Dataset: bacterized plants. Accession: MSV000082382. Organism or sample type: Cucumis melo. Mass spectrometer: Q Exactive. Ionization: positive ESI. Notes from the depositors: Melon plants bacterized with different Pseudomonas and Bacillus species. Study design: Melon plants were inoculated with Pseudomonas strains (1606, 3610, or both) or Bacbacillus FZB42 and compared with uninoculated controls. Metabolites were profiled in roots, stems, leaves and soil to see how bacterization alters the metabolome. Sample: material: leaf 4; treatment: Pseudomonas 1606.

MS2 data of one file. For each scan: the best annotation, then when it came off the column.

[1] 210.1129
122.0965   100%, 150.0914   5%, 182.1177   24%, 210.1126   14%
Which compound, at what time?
C11H16NO3+; most likely C11H15NO3 as [M+H]+. No structure assigned. RT 3.6 min.
Ranked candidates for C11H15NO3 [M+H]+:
  methyl 2-(3-formyl-2,5-dimethylpyrrol-1-yl)propanoate, COC(=O)C(C)n1c(C)cc(C=O)c1C (0.11)
  2-(5-formyl-2,4-dimethyl-1H-pyrrol-3-yl)ethyl acetate, CC(=O)OCCc1c(C)[nH]c(C=O)c1C (0.03)
  other (0.86)
Peak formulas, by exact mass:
  122.0965 C8H12N+ (C3H4O3 lost)
  150.0914 C9H12NO+ (C2H4O2 lost)
  182.1177 C10H16NO2+ (CO lost)
  210.1126 C11H16NO3+ (precursor)

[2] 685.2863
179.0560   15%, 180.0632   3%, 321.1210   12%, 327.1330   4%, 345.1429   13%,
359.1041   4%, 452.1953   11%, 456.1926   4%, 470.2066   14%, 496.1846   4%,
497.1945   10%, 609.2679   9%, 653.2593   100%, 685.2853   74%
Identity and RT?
C35H42N4NaO9+; most likely C35H42N4O9 as [M+Na]+. No structure assigned. RT 3.6 min.
Ranked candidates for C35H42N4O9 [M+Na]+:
  CCc1c(Cc2[nH]c3c(c2C)C(=O)C(C(=O)OC)C3c2[nH]c(CC3NC(=O)C(C(O)CO)=C3C)c(C)c2CCC(=O)O)[nH]c(C=O)c1C (in silico) (0.09)
  COC(=O)C1C(=O)c2c([nH]c(Cc3[nH]c(C=O)c(C)c3CCO)c2C)C1c1[nH]c(CC2NC(=O)C(CCO)=C2C)c(C)c1CCC(=O)O (in silico) (0.07)
  other (0.84)
Peak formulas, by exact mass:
  321.1210 C17H18N2NaO3+
  345.1429 C16H22N2NaO5+
  496.1846 C27H27N3NaO5+
  609.2679 C33H38N4NaO6+ (C2H4O3 lost)
  653.2593 C34H38N4NaO8+ (CH4O lost)
  685.2853 C35H42N4NaO9+ (precursor)

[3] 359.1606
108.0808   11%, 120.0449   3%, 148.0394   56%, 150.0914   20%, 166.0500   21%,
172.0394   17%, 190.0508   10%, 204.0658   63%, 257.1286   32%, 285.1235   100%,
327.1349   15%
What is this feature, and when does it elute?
C19H23N2O5+; most likely C19H22N2O5 as [M+H]+. No structure assigned. RT 3.6 min.
Peak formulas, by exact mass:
  108.0808 C7H10N+
  148.0394 C8H6NO2+
  150.0914 C9H12NO+
  166.0500 C8H8NO3+
  172.0394 C10H6NO2+
  190.0508 C10H8NO3+
  204.0658 C11H10NO3+
  257.1286 C15H17N2O2+
  285.1235 C16H17N2O3+ (C3H6O2 lost)
  327.1349 C18H19N2O4+ (CH4O lost)

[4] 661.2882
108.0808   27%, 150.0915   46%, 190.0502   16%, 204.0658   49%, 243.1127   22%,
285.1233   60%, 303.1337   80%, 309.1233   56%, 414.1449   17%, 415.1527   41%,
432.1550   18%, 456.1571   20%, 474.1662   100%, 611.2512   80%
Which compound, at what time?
C35H41N4O9+; most likely C35H40N4O9 as [M+H]+. No structure assigned. Likely class: Tetrapyrroles and derivatives. RT 3.6 min.
Ranked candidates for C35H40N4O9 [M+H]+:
  CCc1c(Cc2[nH]c3c(c2C)C(=O)C(C(=O)OC)C3c2[nH]c(C=C3NC(=O)C(C(O)CO)=C3C)c(C)c2CCC(=O)O)[nH]c(C=O)c1C (in silico) (0.20)
  other (0.80)
Peak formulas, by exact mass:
  108.0808 C7H10N+
  150.0915 C9H12NO+
  190.0502 C10H8NO3+
  204.0658 C11H10NO3+
  243.1127 C14H15N2O2+
  285.1233 C16H17N2O3+
  303.1337 C16H19N2O4+
  309.1233 C18H17N2O3+
  414.1449 C24H20N3O4+
  432.1550 C24H22N3O5+
  474.1662 C26H24N3O6+
  611.2512 C34H35N4O7+ (CH6O2 lost)

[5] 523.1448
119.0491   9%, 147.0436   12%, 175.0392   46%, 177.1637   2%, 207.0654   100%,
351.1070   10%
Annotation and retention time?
C24H27O13+; most likely C24H26O13 as [M+H]+. No structure assigned. RT 2.9 min.
Peak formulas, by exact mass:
  119.0491 C8H7O+
  147.0436 C9H7O2+
  175.0392 C10H7O3+
  207.0654 C11H11O4+
  351.1070 C17H19O8+

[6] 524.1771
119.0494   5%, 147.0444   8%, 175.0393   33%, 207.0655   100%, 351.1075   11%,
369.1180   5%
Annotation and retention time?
C24H30NO12+; most likely C24H26O12 as [M+NH4]+. No structure assigned. RT 3.2 min.
Ranked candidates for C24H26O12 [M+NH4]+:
  COc1cc(C=CC(=O)OCC2OC(Oc3ccccc3C(=O)O)C(O)C(O)C2O)cc(OC)c1O (in silico) (0.18)
  other (0.82)
Peak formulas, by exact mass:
  119.0494 C8H7O+
  147.0444 C9H7O2+
  175.0393 C10H7O3+
  207.0655 C11H11O4+
  351.1075 C17H19O8+
  369.1180 C17H21O9+

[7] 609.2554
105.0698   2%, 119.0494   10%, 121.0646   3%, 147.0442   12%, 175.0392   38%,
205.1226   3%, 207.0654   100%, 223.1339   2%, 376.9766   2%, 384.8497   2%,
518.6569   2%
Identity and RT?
Ion formula C30H41O13+; adduct and structure open. RT 2.9 min.
Peak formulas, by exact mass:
  119.0494 C8H7O+
  147.0442 C9H7O2+
  175.0392 C10H7O3+
  207.0654 C11H11O4+

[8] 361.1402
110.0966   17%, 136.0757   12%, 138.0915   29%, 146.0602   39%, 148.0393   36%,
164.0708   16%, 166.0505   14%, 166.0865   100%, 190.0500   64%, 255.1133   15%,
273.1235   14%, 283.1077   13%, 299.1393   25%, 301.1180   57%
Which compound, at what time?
C18H21N2O6+; most likely C18H20N2O6 as [M+H]+. No structure assigned. RT 2.3 min.
Peak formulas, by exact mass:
  110.0966 C7H12N+
  136.0757 C8H10NO+
  138.0915 C8H12NO+
  146.0602 C9H8NO+
  148.0393 C8H6NO2+
  164.0708 C9H10NO2+
  166.0505 C8H8NO3+
  166.0865 C9H12NO2+
  190.0500 C10H8NO3+
  255.1133 C15H15N2O2+
  273.1235 C15H17N2O3+ (C3H4O3 lost)
  283.1077 C16H15N2O3+ (C2H6O3 lost)
  299.1393 C17H19N2O3+ (CH2O3 lost)
  301.1180 C16H17N2O4+ (C2H4O2 lost)

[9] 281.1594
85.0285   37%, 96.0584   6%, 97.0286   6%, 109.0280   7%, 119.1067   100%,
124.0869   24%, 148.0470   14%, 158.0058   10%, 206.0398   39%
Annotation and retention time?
C12H25O7+; most likely C12H24O7 as [M+H]+. No structure assigned. RT 1.9 min.
Peak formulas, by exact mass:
  85.0285 C4H5O2+
  97.0286 C5H5O2+
  109.0280 C6H5O2+
  119.1067 C6H15O2+

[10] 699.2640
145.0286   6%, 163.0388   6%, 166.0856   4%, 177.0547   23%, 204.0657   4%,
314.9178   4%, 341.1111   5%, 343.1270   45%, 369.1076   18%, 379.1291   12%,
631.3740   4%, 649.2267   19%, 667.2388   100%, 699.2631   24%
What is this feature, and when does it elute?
C35H40N4NaO10+; most likely C35H40N4O10 as [M+Na]+. No structure assigned. RT 3.0 min.
Ranked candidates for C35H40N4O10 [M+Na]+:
  Ep-PxB-3, COC(=O)C1C(=O)c2c([nH]c(Cc3[nH]c(C=O)c(C)c3CCO)c2C)C1c1[nH]c(C=C2NC(=O)C(C(O)CO)=C2C)c(C)c1CCC(=O)O (in silico) (0.21)
  other (0.79)
Peak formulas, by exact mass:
  145.0286 C9H5O2+
  163.0388 C9H7O3+
  166.0856 C9H12NO2+
  177.0547 C10H9O3+
  204.0657 C11H10NO3+
  341.1111 C16H18N2NaO5+
  343.1270 C16H20N2NaO5+
  369.1076 C19H17N2O6+
  379.1291 C21H19N2O5+
  667.2388 C34H36N4NaO9+ (CH4O lost)
  699.2631 C35H40N4NaO10+ (precursor)

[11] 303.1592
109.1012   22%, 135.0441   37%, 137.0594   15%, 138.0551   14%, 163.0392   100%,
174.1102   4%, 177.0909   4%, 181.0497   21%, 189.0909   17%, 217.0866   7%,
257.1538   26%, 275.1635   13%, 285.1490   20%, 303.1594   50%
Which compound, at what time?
Ion formula C18H23O4+; adduct and structure open. RT 2.2 min.
Peak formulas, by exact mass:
  109.1012 C8H13+
  135.0441 C8H7O2+
  137.0594 C8H9O2+
  163.0392 C9H7O3+
  177.0909 C11H13O2+
  181.0497 C9H9O4+
  189.0909 C12H13O2+
  217.0866 C13H13O3+ (C5H10O lost)
  257.1538 C17H21O2+ (CH2O2 lost)
  275.1635 C17H23O3+ (CO lost)
  285.1490 C18H21O3+ (H2O lost)
  303.1594 C18H23O4+ (precursor)

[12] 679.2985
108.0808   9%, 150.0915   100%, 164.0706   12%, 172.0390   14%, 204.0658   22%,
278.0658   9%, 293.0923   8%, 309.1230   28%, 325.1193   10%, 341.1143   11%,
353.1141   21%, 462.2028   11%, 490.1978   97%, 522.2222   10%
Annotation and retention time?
C35H43N4O10+; most likely C35H42N4O10 as [M+H]+. No structure assigned. RT 3.4 min.
Ranked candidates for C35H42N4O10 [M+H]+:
  Hv-NCC-1, COC(=O)C1C(=O)c2c([nH]c(Cc3[nH]c(C=O)c(C)c3CCO)c2C)C1c1[nH]c(CC2NC(=O)C(C(O)CO)=C2C)c(C)c1CCC(=O)O (0.20)
  other (0.80)
Peak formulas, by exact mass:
  108.0808 C7H10N+
  150.0915 C9H12NO+
  164.0706 C9H10NO2+
  172.0390 C10H6NO2+
  204.0658 C11H10NO3+
  278.0658 C13H12NO6+
  293.0923 C17H13N2O3+
  309.1230 C18H17N2O3+
  325.1193 C18H17N2O4+
  341.1143 C18H17N2O5+
  353.1141 C19H17N2O5+
  462.2028 C26H28N3O5+
  490.1978 C27H28N3O6+
  522.2222 C28H32N3O7+

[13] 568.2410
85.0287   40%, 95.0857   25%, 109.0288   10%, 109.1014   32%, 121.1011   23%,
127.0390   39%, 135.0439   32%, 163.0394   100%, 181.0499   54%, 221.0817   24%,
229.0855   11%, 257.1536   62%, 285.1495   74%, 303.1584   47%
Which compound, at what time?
C27H38NO12+; most likely C27H34O12 as [M+NH4]+. No structure assigned. RT 3.7 min.
Peak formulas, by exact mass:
  85.0287 C4H5O2+
  95.0857 C7H11+
  109.0288 C6H5O2+
  109.1014 C8H13+
  121.1011 C9H13+
  127.0390 C6H7O3+
  135.0439 C8H7O2+
  163.0394 C9H7O3+
  181.0499 C9H9O4+
  221.0817 C12H13O4+
  229.0855 C14H13O3+
  257.1536 C17H21O2+
  285.1495 C18H21O3+
  303.1584 C18H23O4+

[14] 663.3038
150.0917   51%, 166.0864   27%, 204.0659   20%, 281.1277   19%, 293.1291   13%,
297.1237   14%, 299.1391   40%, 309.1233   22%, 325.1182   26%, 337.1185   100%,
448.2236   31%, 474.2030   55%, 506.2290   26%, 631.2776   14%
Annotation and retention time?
C35H43N4O9+; most likely C35H42N4O9 as [M+H]+. No structure assigned. Likely class: Tetrapyrroles and derivatives. RT 3.6 min.
Ranked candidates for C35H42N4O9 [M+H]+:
  CCc1c(Cc2[nH]c3c(c2C)C(=O)C(C(=O)OC)C3c2[nH]c(CC3NC(=O)C(C(O)CO)=C3C)c(C)c2CCC(=O)O)[nH]c(C=O)c1C (in silico) (0.06)
  COC(=O)C1C(=O)c2c([nH]c(Cc3[nH]c(C=O)c(C)c3CCO)c2C)C1c1[nH]c(CC2NC(=O)C(CCO)=C2C)c(C)c1CCC(=O)O (in silico) (0.05)
  CC(=O)CCc1c(C2c3[nH]c(Cc4[nH]c(C=O)c(C)c4CCO)c(C)c3C(=O)C2C(=O)O)[nH]c(CC2NC(=O)C(C(O)CO)=C2C)c1C (0.03)
  other (0.86)
Peak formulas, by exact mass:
  150.0917 C9H12NO+
  166.0864 C9H12NO2+
  204.0659 C11H10NO3+
  281.1277 C17H17N2O2+
  293.1291 C18H17N2O2+
  297.1237 C17H17N2O3+
  299.1391 C17H19N2O3+
  309.1233 C18H17N2O3+
  325.1182 C18H17N2O4+
  337.1185 C19H17N2O4+
  448.2236 C26H30N3O4+
  474.2030 C27H28N3O5+
  506.2290 C28H32N3O6+
  631.2776 C34H39N4O8+ (CH4O lost)

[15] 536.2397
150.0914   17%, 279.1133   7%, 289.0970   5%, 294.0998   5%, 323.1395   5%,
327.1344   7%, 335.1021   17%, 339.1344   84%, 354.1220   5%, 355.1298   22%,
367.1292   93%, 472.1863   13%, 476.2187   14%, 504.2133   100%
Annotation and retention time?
C29H34N3O7+; most likely C29H33N3O7 as [M+H]+. No structure assigned. Likely class: Tetrapyrroles and derivatives. RT 3.6 min.
Peak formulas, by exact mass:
  150.0914 C9H12NO+
  279.1133 C17H15N2O2+
  289.0970 C18H13N2O2+
  323.1395 C19H19N2O3+
  327.1344 C18H19N2O4+
  335.1021 C19H15N2O4+
  339.1344 C19H19N2O4+
  355.1298 C19H19N2O5+
  367.1292 C20H19N2O5+
  472.1863 C27H26N3O5+ (C2H8O2 lost)
  476.2187 C27H30N3O5+ (C2H4O2 lost)
  504.2133 C28H30N3O6+ (CH4O lost)

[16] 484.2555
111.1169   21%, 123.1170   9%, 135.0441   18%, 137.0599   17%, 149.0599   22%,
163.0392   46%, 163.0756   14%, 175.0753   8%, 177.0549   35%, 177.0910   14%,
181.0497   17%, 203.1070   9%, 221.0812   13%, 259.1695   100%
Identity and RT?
C24H38NO9+; most likely C24H34O9 as [M+NH4]+. No structure assigned. RT 3.8 min.
Peak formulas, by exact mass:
  111.1169 C8H15+
  123.1170 C9H15+
  135.0441 C8H7O2+
  137.0599 C8H9O2+
  149.0599 C9H9O2+
  163.0392 C9H7O3+
  163.0756 C10H11O2+
  175.0753 C11H11O2+
  177.0549 C10H9O3+
  177.0910 C11H13O2+
  181.0497 C9H9O4+
  203.1070 C13H15O2+
  221.0812 C12H13O4+
  259.1695 C17H23O2+

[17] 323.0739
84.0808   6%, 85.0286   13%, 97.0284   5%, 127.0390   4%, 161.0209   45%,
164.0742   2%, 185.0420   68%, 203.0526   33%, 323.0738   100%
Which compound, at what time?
C13H16NaO8+; most likely C13H16O8 as [M+Na]+. No structure assigned. RT 1.4 min.
Ranked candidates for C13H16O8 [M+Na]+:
  Benzoic acid + 1O, O-Hex, O=C(O)c1ccccc1OC1OC(CO)C(O)C(O)C1O (0.10)
  glucosyl salicylate, O=C(OC1OC(CO)C(O)C(O)C1O)c1ccccc1O (0.07)
  other (0.83)
Peak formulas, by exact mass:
  85.0286 C4H5O2+
  97.0284 C5H5O2+
  127.0390 C6H7O3+
  161.0209 C7H6NaO3+
  185.0420 C6H10NaO5+
  203.0526 C6H12NaO6+
  323.0738 C13H16NaO8+ (precursor)

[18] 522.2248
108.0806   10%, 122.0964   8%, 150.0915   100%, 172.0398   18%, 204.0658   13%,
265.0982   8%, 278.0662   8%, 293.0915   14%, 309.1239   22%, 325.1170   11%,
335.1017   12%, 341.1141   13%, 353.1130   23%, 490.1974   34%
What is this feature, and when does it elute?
C28H32N3O7+; most likely C28H31N3O7 as [M+H]+. No structure assigned. RT 3.4 min.
Peak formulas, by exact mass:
  108.0806 C7H10N+
  122.0964 C8H12N+
  150.0915 C9H12NO+
  172.0398 C10H6NO2+
  204.0658 C11H10NO3+
  265.0982 C16H13N2O2+
  278.0662 C13H12NO6+
  293.0915 C17H13N2O3+
  309.1239 C18H17N2O3+
  325.1170 C15H19NO7+•
  335.1017 C19H15N2O4+
  341.1141 C18H17N2O5+
  353.1130 C19H17N2O5+
  490.1974 C27H28N3O6+ (CH4O lost)

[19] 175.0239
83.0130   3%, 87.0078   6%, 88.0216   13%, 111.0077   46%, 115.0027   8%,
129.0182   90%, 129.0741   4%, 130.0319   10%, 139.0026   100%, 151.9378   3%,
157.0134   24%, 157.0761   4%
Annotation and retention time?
Ion formula C6H7O6+; adduct and structure open. Possibly formed in the source. RT 0.5 min.
Peak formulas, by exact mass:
  87.0078 C3H3O3+ (C3H4O3 lost)
  111.0077 C5H3O3+ (CH2O2 + H2O lost)
  115.0027 C4H3O4+ (C2H4O2 lost)
  129.0182 C5H5O4+ (CH2O2 lost)
  157.0134 C6H5O5+ (H2O lost)

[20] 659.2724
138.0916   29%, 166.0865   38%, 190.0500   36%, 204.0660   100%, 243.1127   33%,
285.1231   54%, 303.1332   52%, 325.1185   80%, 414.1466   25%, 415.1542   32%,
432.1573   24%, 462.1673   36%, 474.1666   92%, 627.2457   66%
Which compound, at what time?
Level 3: related to the [M+H]+ ion of Ep-PxB-6, C=CC1=C(C)C(=Cc2[nH]c(C3c4[nH]c(Cc5[nH]c(C=O)c(C)c5CCO)c(C)c4C(=O)C3C(=O)OC)c(CCC(=O)O)c2C)NC1=O, with +O (+15.9949 Da). Ion C35H39N4O9+, neutral C35H38N4O9. Reads as an extra oxygen (hydroxylated or oxidized form). The formula is firmer than the structure. RT 3.0 min.
Peak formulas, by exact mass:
  138.0916 C8H12NO+
  166.0865 C9H12NO2+
  190.0500 C10H8NO3+
  204.0660 C11H10NO3+
  243.1127 C14H15N2O2+
  285.1231 C16H17N2O3+
  303.1332 C16H19N2O4+
  325.1185 C18H17N2O4+
  415.1542 C26H23O5+
  462.1673 C25H24N3O6+
  474.1666 C26H24N3O6+
  627.2457 C34H35N4O8+ (CH4O lost)

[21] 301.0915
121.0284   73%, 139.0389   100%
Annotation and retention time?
C13H17O8+; most likely C13H16O8 as [M+H]+. No structure assigned. Likely class: Organooxygen compounds. This ion alone may not settle the call. RT 1.4 min.
Peak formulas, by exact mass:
  121.0284 C7H5O2+
  139.0389 C7H7O3+

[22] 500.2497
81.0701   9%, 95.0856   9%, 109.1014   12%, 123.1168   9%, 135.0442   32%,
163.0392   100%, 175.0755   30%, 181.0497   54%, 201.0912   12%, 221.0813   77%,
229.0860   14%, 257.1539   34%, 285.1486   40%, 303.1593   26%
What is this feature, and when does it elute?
C24H38NO10+; most likely C24H34O10 as [M+NH4]+. No structure assigned. RT 2.9 min.
Peak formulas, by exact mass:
  81.0701 C6H9+
  95.0856 C7H11+
  109.1014 C8H13+
  123.1168 C9H15+
  135.0442 C8H7O2+
  163.0392 C9H7O3+
  175.0755 C11H11O2+
  181.0497 C9H9O4+
  201.0912 C13H13O2+
  221.0813 C12H13O4+
  229.0860 C14H13O3+
  257.1539 C17H21O2+
  303.1593 C18H23O4+

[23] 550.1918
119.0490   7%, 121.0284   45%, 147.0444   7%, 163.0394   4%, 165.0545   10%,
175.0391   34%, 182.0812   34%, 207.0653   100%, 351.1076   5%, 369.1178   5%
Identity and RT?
Ion formula probably C26H32NO12+. RT 2.6 min.
Peak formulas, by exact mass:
  119.0490 C8H7O+
  121.0284 C7H5O2+
  147.0444 C9H7O2+
  165.0545 C9H9O3+
  175.0391 C10H7O3+
  182.0812 C9H12NO3+
  207.0653 C11H11O4+
  351.1076 C17H19O8+
  369.1178 C17H21O9+
